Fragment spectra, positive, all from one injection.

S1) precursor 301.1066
241.0858 <1000> C15H13O3+
301.1064 <593> C17H17O5+ precursor
269.0806 <544> C16H13O4+
240.0782 <375> C15H12O3+•
226.0623 <156> C14H10O3+•
249.0836 <135>
286.0831 <125> C16H14O5+•
181.0649 <105> C13H9O+
270.0857 <84>
209.0597 <72> C14H9O2+
242.0891 <68>
177.0542 <65>
213.0912 <65> C14H13O2+
271.0605 <58> C15H11O5+
258.0880 <55>
198.0673 <52>
254.0569 <52>
210.0668 <50>
137.0595 <39>
124.0517 <38>
235.9993 <37>
153.0695 <36> C12H9+
Interpretation: Tentative: 3,4,6-trimethoxyphenanthrene-2,7-diol (C17H16O5, [M+H]+), COc1cc2c(ccc3cc(O)c(OC)c(OC)c32)cc1O, or a close isomer. RT = 232 s

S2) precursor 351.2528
147.0437 <1000> C9H7O2+
177.0546 <952> C10H9O3+
71.0859 <600> C5H11+
308.0679 <516>
81.0699 <497> C6H9+
99.0805 <494> C6H11O+
95.0854 <483> C7H11+
111.0803 <467> C7H11O+
277.2160 <442> C18H29O2+
67.0546 <397> C5H7+
93.0699 <385> C7H9+
107.0856 <354> C8H11+
145.0281 <326> C9H5O2+
79.0542 <326> C6H7+
97.0283 <318> C5H5O2+
351.2531 <274> C21H35O4+ precursor
91.0541 <273> C7H7+
147.1163 <260> C11H15+
109.1010 <254> C8H13+
83.0854 <249> C6H11+
121.1014 <242> C9H13+
99.0438 <242> C5H7O2+
323.0908 <237>
119.0855 <233> C9H11+
113.0959 <233> C7H13O+
133.1010 <232> C10H13+
127.0388 <220> C6H7O3+
165.1272 <202> C11H17O+
Interpretation: Tentative composition C21H35O4+. RT = 233 s

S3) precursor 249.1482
231.1381 <1000> C15H19O2+
175.0752 <825> C11H11O2+
249.1483 <801> C15H21O3+ precursor
185.1325 <280> C14H17+
107.0854 <241> C8H11+
131.0856 <228> C10H11+
219.0652 <228>
91.0542 <223> C7H7+
143.0856 <219> C11H11+
105.0698 <200> C8H9+
109.1012 <187> C8H13+
95.0855 <186> C7H11+
177.0545 <186> C10H9O3+
160.0515 <186> C10H8O2+•
213.1272 <179> C15H17O+
232.1416 <168>
145.1014 <164> C11H13+
117.0697 <161> C9H9+
121.1012 <156> C9H13+
81.0698 <155> C6H9+
201.0545 <154>
157.1012 <145> C12H13+
79.0543 <141> C6H7+
115.0543 <95> C9H7+
93.0697 <93> C7H9+
159.0439 <92>
143.0495 <88>
69.0701 <86> C5H9+
Interpretation: Ion C15H21O3+, likely [M+H]+ of C15H20O3; structure open. RT = 234 s.
Structure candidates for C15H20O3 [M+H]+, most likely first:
  0.20 Atractylenolide III, C=C1CCCC2(C)CC3(O)OC(=O)C(C)=C3CC12
  0.03 parthenolide, C=C1C(=O)OC2C1CCC(C)=CCCC1(C)OC21
  0.77 not listed

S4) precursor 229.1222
229.1226 <1000> C15H17O2+ precursor
135.0440 <654> C8H7O2+
109.1012 <463> C8H13+
67.0546 <303> C5H7+
91.0542 <298> C7H7+
149.0601 <292> C9H9O2+
143.0856 <226> C11H11+
105.0699 <172> C8H9+
211.1116 <170> C15H15O+
173.1179 <120>
129.0699 <107> C10H9+
107.0853 <107> C8H11+
187.0751 <97> C12H11O2+
173.0597 <94> C11H9O2+
183.1166 <87> C14H15+
157.1015 <84> C12H13+
214.0627 <77>
159.0442 <74> C10H7O2+
187.0392 <72>
107.0489 <70> C7H7O+
81.0700 <67> C6H9+
57.0340 <57> C3H5O+
119.0855 <54> C9H11+
131.0493 <54> C9H7O+
95.0855 <51> C7H11+
188.0426 <50>
155.1069 <48>
105.0335 <47> C7H5O+
Interpretation: The ion is C15H17O2+. RT = 234 s

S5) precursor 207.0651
207.0650 <1000> C11H11O4+ precursor
147.0440 <732> C9H7O2+
119.0491 <681> C8H7O+
189.0910 <653>
84.9598 <572>
175.0390 <550> C10H7O3+
179.0703 <435> C10H11O3+
157.0648 <369>
91.0542 <327> C7H7+
129.0698 <226> C10H9+
192.0414 <205> C10H8O4+•
151.0748 <194> C9H11O2+
143.9970 <174>
164.0470 <164> C9H8O3+•
174.0676 <141>
136.0518 <102> C8H8O2+•
102.9701 <90>
145.0649 <74> C10H9O+
125.9862 <66>
120.9805 <62>
177.0542 <58> C10H9O3+
161.0587 <56>
149.0597 <56> C9H9O2+
190.0960 <46>
174.0306 <34>
93.0696 <33> C7H9+
103.0543 <33> C8H7+
149.0234 <32> C8H5O3+
Interpretation: The ion is C11H11O4+. RT = 236 s

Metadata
Source given for the study: C57BL/6N
Instrument: Q Exactive
Study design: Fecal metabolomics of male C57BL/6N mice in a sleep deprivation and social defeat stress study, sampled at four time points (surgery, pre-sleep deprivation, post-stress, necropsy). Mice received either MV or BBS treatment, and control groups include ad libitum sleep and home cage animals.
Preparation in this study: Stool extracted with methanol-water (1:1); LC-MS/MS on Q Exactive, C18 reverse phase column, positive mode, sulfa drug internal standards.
Sample metadata: time: pre sleep deprivation; material: rodent bedding; extract: methanol-water (1:1); latitude and longitude as deposited: 42.06 N, 87.67 W; method: C18 reverse phase, positive mode, Q Exactive
Project: ONR Primary - Stool
